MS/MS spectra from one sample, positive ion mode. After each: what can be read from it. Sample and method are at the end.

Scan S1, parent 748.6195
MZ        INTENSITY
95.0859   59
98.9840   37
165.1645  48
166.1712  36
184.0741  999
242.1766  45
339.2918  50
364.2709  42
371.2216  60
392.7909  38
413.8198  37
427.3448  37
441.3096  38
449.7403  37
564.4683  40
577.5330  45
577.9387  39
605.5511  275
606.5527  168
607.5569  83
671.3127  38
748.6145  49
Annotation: ether phosphatidylcholine; PC O-34:0; C42H86NO7P; [M+H]+. Observed at 606 s.
Peak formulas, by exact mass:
95.0859 C7H11+
165.1645 C12H21+
577.5330 C34H74O4P+
605.5511 C39H73O4+
606.5527 C35H77NO4P+
748.6145 C42H87NO7P+ precursor

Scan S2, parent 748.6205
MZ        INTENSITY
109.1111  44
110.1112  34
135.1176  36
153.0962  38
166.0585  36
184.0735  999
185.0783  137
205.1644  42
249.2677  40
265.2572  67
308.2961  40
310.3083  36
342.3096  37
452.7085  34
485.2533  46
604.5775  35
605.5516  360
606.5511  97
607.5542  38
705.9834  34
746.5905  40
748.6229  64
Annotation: Level 3: PC O-34:0 | C42H86NO7P | [M+H]+. Observed at 612 s.
Peak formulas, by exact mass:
605.5516 C39H73O4+
748.6229 C42H87NO7P+ precursor

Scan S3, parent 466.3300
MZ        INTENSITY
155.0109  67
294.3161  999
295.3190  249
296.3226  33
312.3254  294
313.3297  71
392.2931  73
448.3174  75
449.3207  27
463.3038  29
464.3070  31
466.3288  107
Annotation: Ion formula C23H49NO6P+; adduct and structure open. Likely class: Glycerophospholipids. Observed at 470 s.
Peak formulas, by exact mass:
155.0109 C3H8O5P+
294.3161 C20H40N+
312.3254 C20H42NO+
392.2931 C20H43NO4P+
448.3174 C23H47NO5P+
466.3288 C23H49NO6P+ precursor

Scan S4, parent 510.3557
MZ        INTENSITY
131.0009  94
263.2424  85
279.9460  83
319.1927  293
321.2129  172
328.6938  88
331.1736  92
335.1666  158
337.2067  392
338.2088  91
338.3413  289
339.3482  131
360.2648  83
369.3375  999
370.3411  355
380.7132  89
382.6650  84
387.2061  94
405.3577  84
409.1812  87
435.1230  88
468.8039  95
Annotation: LPE 20:0, C25H52NO7P, [M+H]+; lysophosphatidylethanolamine by its class-specific fragments. Observed at 504 s.
Peak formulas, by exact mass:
338.3413 C22H44NO+
360.2648 C19H39NO3P+
369.3375 C23H45O3+

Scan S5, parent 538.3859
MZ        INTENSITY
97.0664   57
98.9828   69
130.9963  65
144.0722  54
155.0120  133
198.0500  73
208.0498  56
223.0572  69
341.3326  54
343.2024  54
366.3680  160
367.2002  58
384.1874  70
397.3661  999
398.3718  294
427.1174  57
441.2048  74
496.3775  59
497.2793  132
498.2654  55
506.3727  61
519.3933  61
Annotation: lysophosphatidylethanolamine; LPE 22:0; C27H56NO7P; [M+H]+. Observed at 556 s.
Peak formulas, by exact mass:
98.9828 H4O4P+
397.3661 C25H49O3+
496.3775 C25H55NO6P+

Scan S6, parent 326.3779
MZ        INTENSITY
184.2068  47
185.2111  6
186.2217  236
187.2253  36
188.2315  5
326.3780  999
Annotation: [M]+ of C22H48N: Didecyl-dimethylammonium, CCCCCCCCCC[N+](C)(C)CCCCCCCCCC, or an isomer much like it. Likely class: Organonitrogen compounds. Observed at 496 s.
Peak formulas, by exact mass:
184.2068 C12H26N+
186.2217 C12H28N+
326.3780 C22H48N+ precursor
Ranked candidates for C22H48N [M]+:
0.48 Didecyl-dimethylammonium, CCCCCCCCCC[N+](C)(C)CCCCCCCCCC
0.52 not listed

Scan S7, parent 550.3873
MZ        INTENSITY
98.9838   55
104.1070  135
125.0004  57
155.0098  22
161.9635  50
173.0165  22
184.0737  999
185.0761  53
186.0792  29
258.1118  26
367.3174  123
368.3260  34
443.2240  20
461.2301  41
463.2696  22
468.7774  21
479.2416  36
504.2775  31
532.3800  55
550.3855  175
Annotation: Fragments are those of a lysophosphatidylcholine. Mass fits LPC 20:1, C28H56NO7P, as [M+H]+. Observed at 471 s.
Peak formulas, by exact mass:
98.9838 H4O4P+
104.1070 C5H14NO+
125.0004 C2H6O4P+
367.3174 C23H43O3+
550.3855 C28H57NO7P+ precursor

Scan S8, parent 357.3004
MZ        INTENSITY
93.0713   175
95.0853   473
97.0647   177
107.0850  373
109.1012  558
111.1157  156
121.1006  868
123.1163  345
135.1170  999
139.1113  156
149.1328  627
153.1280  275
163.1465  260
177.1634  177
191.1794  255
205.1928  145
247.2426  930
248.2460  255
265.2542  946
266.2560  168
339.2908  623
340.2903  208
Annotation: Likely formula C21H40O4 ([M+H]+, ion C21H41O4+). Likely class: Glycerolipids. Observed at 545 s.
Peak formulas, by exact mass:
95.0853 C7H11+
97.0647 C6H9O+
107.0850 C8H11+
109.1012 C8H13+
111.1157 C8H15+
121.1006 C9H13+
123.1163 C9H15+
135.1170 C10H15+
139.1113 C9H15O+
149.1328 C11H17+
153.1280 C10H17O+
163.1465 C12H19+
177.1634 C13H21+
191.1794 C14H23+
247.2426 C18H31+
339.2908 C21H39O3+

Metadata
Organism or sample type: Homo sapiens
Acquired on: maXis
Study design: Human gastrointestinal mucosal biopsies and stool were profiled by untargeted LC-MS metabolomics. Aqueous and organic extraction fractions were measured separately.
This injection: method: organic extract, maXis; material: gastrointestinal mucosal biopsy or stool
Study: Human dataset
